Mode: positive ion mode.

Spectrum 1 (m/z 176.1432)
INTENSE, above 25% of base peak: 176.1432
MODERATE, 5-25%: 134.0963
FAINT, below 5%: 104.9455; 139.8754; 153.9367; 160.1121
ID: The ion is C12H18N+. Retention 2.7 min.
Peak formulas, by exact mass: 134.0963 C9H12N+ (loss of C3H6) | 160.1121 C11H14N+ (loss of CH4) | 176.1432 precursor

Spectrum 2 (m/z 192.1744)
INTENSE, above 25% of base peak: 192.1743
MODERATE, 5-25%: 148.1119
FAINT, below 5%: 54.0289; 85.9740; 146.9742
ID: The ion is C13H22N+. Retention 2.8 min.
Peak formulas, by exact mass: 148.1119 C10H14N+ (loss of C3H8) | 192.1743 precursor

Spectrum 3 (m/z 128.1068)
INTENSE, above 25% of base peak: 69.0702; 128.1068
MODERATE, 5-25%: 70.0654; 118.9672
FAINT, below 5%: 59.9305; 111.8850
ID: The ion is C7H14NO+. Retention 2.9 min.
Peak formulas, by exact mass: 69.0702 C5H9+ (loss of C2H5NO) | 70.0654 C4H8N+ (loss of C3H6O) | 128.1068 precursor

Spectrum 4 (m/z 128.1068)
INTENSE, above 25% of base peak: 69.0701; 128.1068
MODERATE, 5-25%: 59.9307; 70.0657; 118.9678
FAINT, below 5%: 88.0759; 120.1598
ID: The ion is C7H14NO+. Retention 3.0 min.
Peak formulas, by exact mass: 69.0701 C5H9+ (loss of C2H5NO) | 70.0657 C4H8N+ (loss of C3H6O) | 88.0759 C4H10NO+ (loss of C3H4) | 128.1068 precursor

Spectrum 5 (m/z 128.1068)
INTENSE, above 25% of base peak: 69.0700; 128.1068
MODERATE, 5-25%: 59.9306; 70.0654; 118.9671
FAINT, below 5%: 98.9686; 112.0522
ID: The ion is C7H14NO+. Retention 3.2 min.
Peak formulas, by exact mass: 69.0700 C5H9+ (loss of C2H5NO) | 70.0654 C4H8N+ (loss of C3H6O) | 128.1068 precursor

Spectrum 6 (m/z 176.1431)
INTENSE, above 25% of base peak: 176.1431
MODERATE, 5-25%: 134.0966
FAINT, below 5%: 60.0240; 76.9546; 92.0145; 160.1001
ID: The ion is C12H18N+. Retention 3.3 min.
Peak formulas, by exact mass: 134.0966 C9H12N+ (loss of C3H6) | 176.1431 precursor

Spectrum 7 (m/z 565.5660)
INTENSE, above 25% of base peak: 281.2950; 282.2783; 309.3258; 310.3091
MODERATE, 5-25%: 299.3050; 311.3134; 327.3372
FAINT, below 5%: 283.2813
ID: Likely formula C36H72N2O2 ([M+H]+, ion C36H73N2O2+). Class: Fatty Acyls. Retention 3.7 min.
Peak formulas, by exact mass: 281.2950 C18H37N2+ | 282.2783 C18H36NO+ | 299.3050 C18H39N2O+ | 309.3258 C20H41N2+ | 310.3091 C20H40NO+ | 327.3372 C20H43N2O+
Ranked candidates for C36H72N2O2 [M+H]+: N-[2-(hexadecanoylamino)ethyl]octadecanamide, CCCCCCCCCCCCCCCCCC(=O)NCCNC(=O)CCCCCCCCCCCCCCC, p=0.56 | none of these, p=0.44

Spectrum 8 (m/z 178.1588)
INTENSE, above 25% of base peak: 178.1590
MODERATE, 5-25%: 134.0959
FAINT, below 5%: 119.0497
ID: Likely formula C12H19N ([M+H]+, ion C12H20N+). Retention 5.1 min.
Peak formulas, by exact mass: 134.0959 C9H12N+ (loss of C3H8) | 178.1590 precursor

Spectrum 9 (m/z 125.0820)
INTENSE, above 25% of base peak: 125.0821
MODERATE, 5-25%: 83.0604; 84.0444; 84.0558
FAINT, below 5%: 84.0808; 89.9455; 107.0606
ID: The ion is C5H9N4+. Retention 5.2 min.
Peak formulas, by exact mass: 83.0604 C4H7N2+ (loss of CH2N2) | 84.0558 C3H6N3+ (loss of C2H3N) | 125.0821 precursor

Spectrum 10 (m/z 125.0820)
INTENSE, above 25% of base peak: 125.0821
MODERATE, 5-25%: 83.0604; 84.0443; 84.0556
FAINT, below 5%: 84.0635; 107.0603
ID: The ion is C5H9N4+. Retention 5.7 min.
Peak formulas, by exact mass: 83.0604 C4H7N2+ (loss of CH2N2) | 84.0556 C3H6N3+ (loss of C2H3N) | 125.0821 precursor

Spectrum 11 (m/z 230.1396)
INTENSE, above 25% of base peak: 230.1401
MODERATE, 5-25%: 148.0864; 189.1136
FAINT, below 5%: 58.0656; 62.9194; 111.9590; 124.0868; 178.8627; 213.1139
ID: The ion is C12H16N5+. Class: Diazines. Retention 6.0 min.
Peak formulas, by exact mass: 58.0656 C3H8N+ (loss of C9H8N4) | 124.0868 C6H10N3+ (loss of C6H6N2) | 148.0864 C8H10N3+ (loss of C4H6N2) | 189.1136 C10H13N4+ (loss of C2H3N) | 213.1139 C12H13N4+ (loss of NH3) | 230.1401 precursor

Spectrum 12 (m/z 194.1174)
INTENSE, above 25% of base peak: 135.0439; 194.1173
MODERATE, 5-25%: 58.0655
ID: Likely formula C11H15NO2 ([M+H]+, ion C11H16NO2+). Retention 6.9 min.
Peak formulas, by exact mass: 58.0655 C3H8N+ (loss of C8H8O2) | 135.0439 C8H7O2+ (loss of C3H9N) | 194.1173 precursor
Ranked candidates for C11H15NO2 [M+H]+: 1,3-Benzodioxolylbutanamine, CCC(N)Cc1ccc2c(c1)OCO2, p=0.18 | 3-[[ethyl(methyl)amino]methyl]benzoic acid, CCN(C)Cc1cccc(C(=O)O)c1, p=0.06 | none of these, p=0.76

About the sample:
Instrument: Q Exactive
Sample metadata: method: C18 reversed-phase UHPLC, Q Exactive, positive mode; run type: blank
Project: SEED - Rat Cecum
MassIVE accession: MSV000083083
